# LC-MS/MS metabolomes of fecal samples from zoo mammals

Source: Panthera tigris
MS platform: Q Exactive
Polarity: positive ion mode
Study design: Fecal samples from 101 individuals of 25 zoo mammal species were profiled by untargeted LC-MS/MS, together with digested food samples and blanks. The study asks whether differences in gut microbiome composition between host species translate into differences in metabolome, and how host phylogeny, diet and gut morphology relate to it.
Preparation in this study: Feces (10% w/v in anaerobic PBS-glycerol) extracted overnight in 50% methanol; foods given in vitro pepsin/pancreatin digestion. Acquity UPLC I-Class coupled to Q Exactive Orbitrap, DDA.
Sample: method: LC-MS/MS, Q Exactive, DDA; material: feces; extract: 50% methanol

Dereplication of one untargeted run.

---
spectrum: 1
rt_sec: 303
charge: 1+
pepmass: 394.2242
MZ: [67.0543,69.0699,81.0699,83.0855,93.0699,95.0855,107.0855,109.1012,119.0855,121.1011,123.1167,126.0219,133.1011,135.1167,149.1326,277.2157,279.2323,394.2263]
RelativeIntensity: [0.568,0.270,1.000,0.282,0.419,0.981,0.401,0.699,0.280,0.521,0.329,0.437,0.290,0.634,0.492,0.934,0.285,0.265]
The ion is C18H36NO6S+. Class: Fatty Acyls. Confidence 0.97.
Peak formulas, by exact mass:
  m/z 67.0543 C5H7+
  m/z 69.0699 C5H9+
  m/z 81.0699 C6H9+
  m/z 83.0855 C6H11+
  m/z 93.0699 C7H9+
  m/z 95.0855 C7H11+
  m/z 107.0855 C8H11+
  m/z 109.1012 C8H13+
  m/z 119.0855 C9H11+
  m/z 121.1011 C9H13+
  m/z 123.1167 C9H15+
  m/z 133.1011 C10H13+
  m/z 135.1167 C10H15+
  m/z 149.1326 C11H17+
  m/z 394.2263 C18H36NO6S+ (precursor)

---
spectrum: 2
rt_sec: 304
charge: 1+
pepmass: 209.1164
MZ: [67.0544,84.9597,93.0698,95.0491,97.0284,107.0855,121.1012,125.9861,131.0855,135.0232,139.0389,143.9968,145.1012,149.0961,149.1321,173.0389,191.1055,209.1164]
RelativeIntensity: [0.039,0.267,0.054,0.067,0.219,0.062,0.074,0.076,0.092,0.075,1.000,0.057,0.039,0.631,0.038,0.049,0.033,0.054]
The ion is C12H17O3+. Confidence 1.00.
Peak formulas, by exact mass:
  m/z 93.0698 C7H9+
  m/z 95.0491 C6H7O+
  m/z 97.0284 C5H5O2+
  m/z 107.0855 C8H11+
  m/z 121.1012 C9H13+ (C3H4O3 lost)
  m/z 131.0855 C10H11+ (C2H6O3 lost)
  m/z 139.0389 C7H7O3+ (C5H10 lost)
  m/z 149.0961 C10H13O+ (C2H4O2 lost)
  m/z 209.1164 C12H17O3+ (precursor)

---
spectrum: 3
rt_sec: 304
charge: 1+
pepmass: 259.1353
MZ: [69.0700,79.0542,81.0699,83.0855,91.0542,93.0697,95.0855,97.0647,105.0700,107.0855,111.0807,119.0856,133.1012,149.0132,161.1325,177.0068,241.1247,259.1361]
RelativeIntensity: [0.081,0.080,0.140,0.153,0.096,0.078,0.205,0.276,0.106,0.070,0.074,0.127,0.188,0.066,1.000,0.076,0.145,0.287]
Tentative composition C13H23O3S+. Confidence 0.80.
Peak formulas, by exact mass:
  m/z 69.0700 C5H9+
  m/z 79.0542 C6H7+
  m/z 81.0699 C6H9+
  m/z 83.0855 C6H11+
  m/z 91.0542 C7H7+
  m/z 93.0697 C7H9+
  m/z 95.0855 C7H11+
  m/z 97.0647 C6H9O+
  m/z 105.0700 C8H9+
  m/z 107.0855 C8H11+
  m/z 111.0807 C7H11O+
  m/z 119.0856 C9H11+
  m/z 133.1012 C10H13+
  m/z 161.1325 C12H17+ (CH6O3S lost)
  m/z 241.1247 C13H21O2S+ (H2O lost)
  m/z 259.1361 C13H23O3S+ (precursor)

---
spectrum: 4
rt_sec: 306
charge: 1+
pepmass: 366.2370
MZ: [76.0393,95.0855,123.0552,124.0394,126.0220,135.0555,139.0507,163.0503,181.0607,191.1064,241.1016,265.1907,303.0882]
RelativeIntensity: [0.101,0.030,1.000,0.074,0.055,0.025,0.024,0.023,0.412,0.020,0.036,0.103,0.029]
Formula only (level 4): C19H31N3O4, [M+H]+.
Peak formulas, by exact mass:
  m/z 76.0393 C2H6NO2+
  m/z 123.0552 C6H7N2O+
  m/z 124.0394 C6H6NO2+
  m/z 181.0607 C8H9N2O3+
  m/z 265.1907 C15H25N2O2+

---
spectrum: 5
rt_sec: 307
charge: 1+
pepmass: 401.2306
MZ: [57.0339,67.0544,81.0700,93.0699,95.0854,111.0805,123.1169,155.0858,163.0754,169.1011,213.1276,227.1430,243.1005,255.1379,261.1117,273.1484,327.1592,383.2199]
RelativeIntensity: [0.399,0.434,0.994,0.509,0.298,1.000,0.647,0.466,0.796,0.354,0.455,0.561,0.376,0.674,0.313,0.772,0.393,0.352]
The ion is C24H33O5+. Confidence 0.99.
Peak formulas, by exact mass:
  m/z 57.0339 C3H5O+
  m/z 67.0544 C5H7+
  m/z 81.0700 C6H9+
  m/z 93.0699 C7H9+
  m/z 95.0854 C7H11+
  m/z 111.0805 C7H11O+
  m/z 123.1169 C9H15+
  m/z 155.0858 C12H11+
  m/z 163.0754 C10H11O2+
  m/z 169.1011 C13H13+
  m/z 213.1276 C15H17O+
  m/z 227.1430 C16H19O+
  m/z 243.1005 C15H15O3+
  m/z 255.1379 C17H19O2+
  m/z 261.1117 C15H17O4+
  m/z 273.1484 C17H21O3+
  m/z 327.1592 C20H23O4+ (C4H10O lost)

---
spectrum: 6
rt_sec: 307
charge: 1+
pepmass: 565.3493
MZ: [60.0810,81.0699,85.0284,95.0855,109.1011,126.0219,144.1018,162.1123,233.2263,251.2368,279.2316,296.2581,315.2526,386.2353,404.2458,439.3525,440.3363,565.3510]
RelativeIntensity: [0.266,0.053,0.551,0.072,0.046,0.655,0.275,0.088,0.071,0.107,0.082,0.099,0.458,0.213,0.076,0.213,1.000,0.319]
Ion C27H53N2O8S+, likely [M+H]+ of C27H52N2O8S; structure open. Class: Fatty Acyls. Confidence 0.92.
Possible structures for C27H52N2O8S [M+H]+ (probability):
  C[N+](C)(C)CC(CC(=O)[O-])OC(=O)CCCCCCCCCCCCCCCCC(=O)NCCS(=O)(=O)O (in silico) 0.22
  something else 0.78
Peak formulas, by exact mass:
  m/z 60.0810 C3H10N+
  m/z 81.0699 C6H9+
  m/z 85.0284 C4H5O2+
  m/z 95.0855 C7H11+
  m/z 109.1011 C8H13+
  m/z 126.0219 C2H8NO3S+
  m/z 144.1018 C7H14NO2+
  m/z 162.1123 C7H16NO3+
  m/z 233.2263 C17H29+
  m/z 251.2368 C17H31O+
  m/z 279.2316 C18H31O2+
  m/z 296.2581 C18H34NO2+
  m/z 315.2526 C18H35O4+
  m/z 386.2353 C20H36NO4S+
  m/z 404.2458 C20H38NO5S+
  m/z 439.3525 C25H47N2O4+
  m/z 440.3363 C25H46NO5+
  m/z 565.3510 C27H53N2O8S+ (precursor)

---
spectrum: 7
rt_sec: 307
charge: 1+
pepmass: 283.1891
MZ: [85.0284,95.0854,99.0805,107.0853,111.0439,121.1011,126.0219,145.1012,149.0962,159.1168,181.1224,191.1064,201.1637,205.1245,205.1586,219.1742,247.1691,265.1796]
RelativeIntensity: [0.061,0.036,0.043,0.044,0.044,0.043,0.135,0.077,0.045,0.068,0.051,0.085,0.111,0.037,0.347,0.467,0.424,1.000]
Ion C16H27O4+, likely [M+H]+ of C16H26O4; structure open. Confidence 0.97.
Peak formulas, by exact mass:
  m/z 85.0284 C4H5O2+
  m/z 99.0805 C6H11O+
  m/z 107.0853 C8H11+
  m/z 111.0439 C6H7O2+
  m/z 121.1011 C9H13+
  m/z 145.1012 C11H13+
  m/z 149.0962 C10H13O+
  m/z 181.1224 C11H17O2+
  m/z 201.1637 C15H21+ (CH6O4 lost)
  m/z 205.1586 C14H21O+ (C2H6O3 lost)
  m/z 219.1742 C15H23O+ (CH2O2 + H2O lost)
  m/z 247.1691 C16H23O2+ (2 H2O lost)
  m/z 265.1796 C16H25O3+ (H2O lost)

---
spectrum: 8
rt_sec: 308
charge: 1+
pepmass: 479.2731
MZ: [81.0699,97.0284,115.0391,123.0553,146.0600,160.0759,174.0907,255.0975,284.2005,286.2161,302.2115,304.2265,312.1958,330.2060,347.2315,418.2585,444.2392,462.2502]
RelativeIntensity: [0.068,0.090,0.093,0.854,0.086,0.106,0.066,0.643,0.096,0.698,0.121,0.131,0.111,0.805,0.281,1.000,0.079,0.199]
The ion is C25H39N2O7+. Confidence 0.92.
Peak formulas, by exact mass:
  m/z 81.0699 C6H9+
  m/z 97.0284 C5H5O2+
  m/z 115.0391 C5H7O3+
  m/z 123.0553 C6H7N2O+
  m/z 146.0600 C9H8NO+
  m/z 160.0759 C10H10NO+
  m/z 174.0907 C11H12NO+
  m/z 255.0975 C11H15N2O5+
  m/z 284.2005 C19H26NO+
  m/z 286.2161 C19H28NO+
  m/z 302.2115 C19H28NO2+
  m/z 304.2265 C19H30NO2+
  m/z 312.1958 C20H26NO2+
  m/z 330.2060 C20H28NO3+
  m/z 347.2315 C20H31N2O3+
  m/z 418.2585 C24H36NO5+ (CH3NO2 lost)
  m/z 444.2392 C25H34NO6+ (H2O + NH3 lost)

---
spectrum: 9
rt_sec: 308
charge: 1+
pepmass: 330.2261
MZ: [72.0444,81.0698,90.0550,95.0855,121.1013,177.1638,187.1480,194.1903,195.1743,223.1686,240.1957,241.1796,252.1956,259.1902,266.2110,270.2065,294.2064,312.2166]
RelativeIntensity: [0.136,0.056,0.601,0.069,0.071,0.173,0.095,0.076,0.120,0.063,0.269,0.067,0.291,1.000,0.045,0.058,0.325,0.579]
Ion C17H32NO5+, likely [M+H]+ of C17H31NO5; structure open. Confidence 1.00.
Possible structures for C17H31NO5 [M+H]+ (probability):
  O=C(O)CCCCCCCCCCCCC(=O)NCCC(=O)O (in silico) 0.21
  something else 0.79
Peak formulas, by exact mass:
  m/z 72.0444 C3H6NO+
  m/z 81.0698 C6H9+
  m/z 90.0550 C3H8NO2+
  m/z 95.0855 C7H11+
  m/z 121.1013 C9H13+
  m/z 177.1638 C13H21+
  m/z 187.1480 C14H19+
  m/z 194.1903 C13H24N+
  m/z 195.1743 C13H23O+
  m/z 223.1686 C14H23O2+
  m/z 240.1957 C14H26NO2+ (C3H6O3 lost)
  m/z 241.1796 C14H25O3+ (C3H7NO2 lost)
  m/z 252.1956 C15H26NO2+ (C2H6O3 lost)
  m/z 259.1902 C14H27O4+ (C3H5NO lost)
  m/z 266.2110 C16H28NO2+ (CH2O2 + H2O lost)
  m/z 270.2065 C15H28NO3+ (C2H4O2 lost)
  m/z 294.2064 C17H28NO3+ (2 H2O lost)
  m/z 312.2166 C17H30NO4+ (H2O lost)

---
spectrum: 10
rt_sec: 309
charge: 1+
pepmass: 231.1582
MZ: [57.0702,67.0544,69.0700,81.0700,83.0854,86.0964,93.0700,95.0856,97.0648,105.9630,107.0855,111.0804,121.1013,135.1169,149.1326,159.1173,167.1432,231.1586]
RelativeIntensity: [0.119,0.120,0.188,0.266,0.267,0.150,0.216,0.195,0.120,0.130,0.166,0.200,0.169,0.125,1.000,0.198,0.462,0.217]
Level 2: Dodecanedioic acid | C12H22O4 | [M+H]+ | O=C(O)CCCCCCCCCCC(=O)O In shorthand, FA 12:1;O2. Chain isomers are possible. Class: Lipids and lipid-like molecules / Fatty Acyls.
Peak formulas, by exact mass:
  m/z 57.0702 C4H9+
  m/z 67.0544 C5H7+
  m/z 69.0700 C5H9+
  m/z 81.0700 C6H9+
  m/z 83.0854 C6H11+
  m/z 93.0700 C7H9+
  m/z 95.0856 C7H11+
  m/z 97.0648 C6H9O+
  m/z 107.0855 C8H11+
  m/z 111.0804 C7H11O+
  m/z 121.1013 C9H13+
  m/z 135.1169 C10H15+ (C2H8O4 lost)
  m/z 149.1326 C11H17+ (CH6O4 lost)
  m/z 159.1173 C12H15+ (H8O4 lost)
  m/z 167.1432 C11H19O+ (CH2O2 + H2O lost)
  m/z 231.1586 C12H23O4+ (precursor)

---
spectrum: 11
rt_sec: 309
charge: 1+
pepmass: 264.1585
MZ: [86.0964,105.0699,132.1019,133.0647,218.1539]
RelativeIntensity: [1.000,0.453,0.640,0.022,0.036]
Ion C15H22NO3+, likely [M+H]+ of C15H21NO3; structure open. Class: Carboxylic acids and derivatives. Confidence 0.99.
Peak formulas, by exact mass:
  m/z 86.0964 C5H12N+
  m/z 105.0699 C8H9+
  m/z 132.1019 C6H14NO2+

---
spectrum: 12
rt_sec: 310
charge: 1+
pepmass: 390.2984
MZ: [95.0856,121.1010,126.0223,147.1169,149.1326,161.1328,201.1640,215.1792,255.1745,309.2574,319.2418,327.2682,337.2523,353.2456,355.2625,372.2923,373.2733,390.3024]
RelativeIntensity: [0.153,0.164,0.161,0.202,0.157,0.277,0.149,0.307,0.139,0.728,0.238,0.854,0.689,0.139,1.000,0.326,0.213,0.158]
The ion is C24H40NO3+. Class: Steroids and steroid derivatives. Confidence 0.99.
Peak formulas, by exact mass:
  m/z 95.0856 C7H11+
  m/z 121.1010 C9H13+
  m/z 147.1169 C11H15+
  m/z 149.1326 C11H17+
  m/z 161.1328 C12H17+
  m/z 201.1640 C15H21+
  m/z 215.1792 C16H23+
  m/z 309.2574 C23H33+ (CH7NO3 lost)
  m/z 319.2418 C24H31+ (H9NO3 lost)
  m/z 327.2682 C23H35O+ (CH5NO2 lost)
  m/z 337.2523 C24H33O+ (2 H2O + NH3 lost)
  m/z 355.2625 C24H35O2+ (H2O + NH3 lost)
  m/z 373.2733 C24H37O3+ (NH3 lost)
  m/z 390.3024 C24H40NO3+ (precursor)
